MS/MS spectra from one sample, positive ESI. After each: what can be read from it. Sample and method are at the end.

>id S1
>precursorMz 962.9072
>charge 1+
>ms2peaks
549.485 2 C35H65O4+
563.488 1
563.511 1
577.518 19 C37H69O4+
579.517 1
605.551 4 C39H73O4+
633.582 1 C41H77O4+
661.611 7 C43H81O4+
663.628 22 C43H83O4+
677.636 1
689.641 24 C45H85O4+
691.664 3 C45H87O4+
703.654 1
962.906 100 C61H120NO6+ precursor
Assignment: Level 3: TG 58:1 | C61H116O6 | [M+NH4]+. Only the total of carbons and double bonds is known. Retention 11.7 min.

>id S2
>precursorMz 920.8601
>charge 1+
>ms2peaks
535.461 3 C33H61NO4+•
577.514 6
591.534 4 C38H71O4+
607.564 6 C39H75O4+
619.562 3
621.581 7 C40H77O4+
629.542 3
647.594 13 C42H79O4+
649.579 3 C41H77O5+
649.611 14 C42H81O4+
663.629 4 C43H83O4+
675.621 2
913.813 29
920.852 100
Assignment: triacylglycerol; TG 55:1; C58H110O6; [M+NH4]+. Sum composition; the individual chains are not resolved. Retention 11.3 min.

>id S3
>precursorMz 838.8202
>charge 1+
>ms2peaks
523.483 1
537.521 31 C35H69O3+
551.502 9
565.552 100 C37H73O3+
579.539 8
593.580 2
621.591 1
626.990 1
655.625 1
773.540 2
779.602 1
780.546 2
821.786 13
838.809 40
Assignment: Best ion formula, uncertain: C53H108NO5+. Retention 11.3 min.

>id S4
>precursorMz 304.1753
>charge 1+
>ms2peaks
69.035 7
98.976 1
111.117 2
113.060 100 C6H9O2+
183.953 3
199.169 3
262.982 2
287.149 14 C14H23O6+
304.175 18 C14H26NO6+ precursor
Assignment: The ion is C14H26NO6+. Class: Carboxylic acids and derivatives. Estimated probability 1.00. Retention 16.0 min.

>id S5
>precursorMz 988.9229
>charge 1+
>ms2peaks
575.507 4 C37H67O4+
577.520 2 C37H69O4+
603.536 16 C39H71O4+
605.549 1 C39H73O4+
631.570 1
687.625 6 C45H83O4+
689.644 28 C45H85O4+
691.661 7 C45H87O4+
703.660 1
715.656 6 C47H87O4+
717.676 3 C47H89O4+
971.897 1
985.720 1
988.923 100 C63H122NO6+ precursor
Assignment: [M+NH4]+ of TG 60:2, C63H118O6 (rule-based lipid annotation). Sum composition; the individual chains are not resolved. Retention 11.7 min.

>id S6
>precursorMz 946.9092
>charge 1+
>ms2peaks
369.353 2
575.503 5
577.522 5 C37H69O4+
603.533 10
645.610 5
647.631 100 C43H83O3+
649.645 25
673.645 47 C45H85O3+
675.661 8
929.885 13 C61H117O5+
946.910 93 C61H120NO5+ precursor
Assignment: Best ion formula, uncertain: C61H120NO5+. Retention 11.9 min.

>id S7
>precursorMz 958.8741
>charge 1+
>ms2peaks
573.488 2 C37H65O4+
575.501 4 C37H67O4+
577.510 1
601.516 9 C39H69O4+
603.532 11 C39H71O4+
605.544 1
631.571 1 C41H75O4+
657.581 4 C43H77O4+
659.593 26 C43H79O4+
661.610 14 C43H81O4+
685.612 5 C45H81O4+
687.619 2
941.844 4
958.875 100 C61H116NO6+ precursor
Assignment: triacylglycerol; TG 58:3; C61H112O6; [M+NH4]+. Retention 11.2 min.

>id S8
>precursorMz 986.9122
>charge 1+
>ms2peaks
59.062 1
573.488 1
575.508 2 C37H67O4+
577.524 1
601.520 11 C39H69O4+
603.537 4 C39H71O4+
629.543 1
685.620 3
687.625 18 C45H83O4+
689.641 12 C45H85O4+
713.637 3 C46H83NO4+•
715.667 1 C47H87O4+
969.883 3 C63H117O6+
986.911 100 C63H120NO6+ precursor
Assignment: Level 3: TG 60:3 | C63H116O6 | [M+NH4]+. Sum composition; the individual chains are not resolved. Retention 11.5 min.

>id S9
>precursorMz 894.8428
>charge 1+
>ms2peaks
509.458 1
523.469 1
551.506 2
565.524 1
579.536 3 C37H71O4+
593.548 58 C38H73O4+
607.564 30 C39H75O4+
621.577 10
635.598 3 C41H79O4+
649.604 3
649.631 1
663.622 1
859.730 2
894.844 100 C56H112NO6+ precursor
Assignment: Level 3: TG 53:0 | C56H108O6 | [M+NH4]+. Sum composition; the individual chains are not resolved. Retention 11.2 min.

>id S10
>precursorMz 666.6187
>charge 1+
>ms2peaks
147.118 2
161.132 2
189.161 1
233.228 1
243.211 1
273.262 1
311.295 1
369.351 100 C27H45+
631.550 3
649.555 2
666.617 33 C45H80NO2+ precursor
Assignment: Fragments are those of a cholesteryl ester. Mass fits CE 18:2, C45H76O2, as [M+NH4]+. The chain is known only by its carbons and double bonds. Retention 14.5 min.

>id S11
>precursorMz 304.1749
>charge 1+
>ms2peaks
69.036 7
98.978 1
111.118 2
113.060 100 C6H9O2+
183.954 2
199.170 3
244.012 1
262.982 2
287.149 15 C14H23O6+
287.221 1
304.176 18 C14H26NO6+ precursor
Assignment: The ion is C14H26NO6+. Estimated probability 1.00. Retention 14.2 min.

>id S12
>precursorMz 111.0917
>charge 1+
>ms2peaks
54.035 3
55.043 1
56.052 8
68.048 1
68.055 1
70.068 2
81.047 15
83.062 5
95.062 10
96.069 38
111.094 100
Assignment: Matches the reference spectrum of 2-Ethyl-4-methyl-1H-imidazole. Formula C6H10N2, ion [M+H]+, structure CCc1nc(C)c[nH]1. Regioisomers cannot be ruled out by MS2. Retention 11.2 min.

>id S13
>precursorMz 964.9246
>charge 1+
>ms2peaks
551.502 2
579.532 5 C37H71O4+
607.564 26 C39H75O4+
635.595 1
663.625 60 C43H83O4+
691.657 9 C45H87O4+
961.810 1
964.921 100 C61H122NO6+ precursor
Assignment: [M+NH4]+ of TG 58:0, C61H118O6 (rule-based lipid annotation). Only the total of carbons and double bonds is known. Retention 11.9 min.

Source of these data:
Source: Homo sapiens
Method: positive mode QTOF
Clinical group: bipolar disorder (type I)
Material: fasted plasma
Project: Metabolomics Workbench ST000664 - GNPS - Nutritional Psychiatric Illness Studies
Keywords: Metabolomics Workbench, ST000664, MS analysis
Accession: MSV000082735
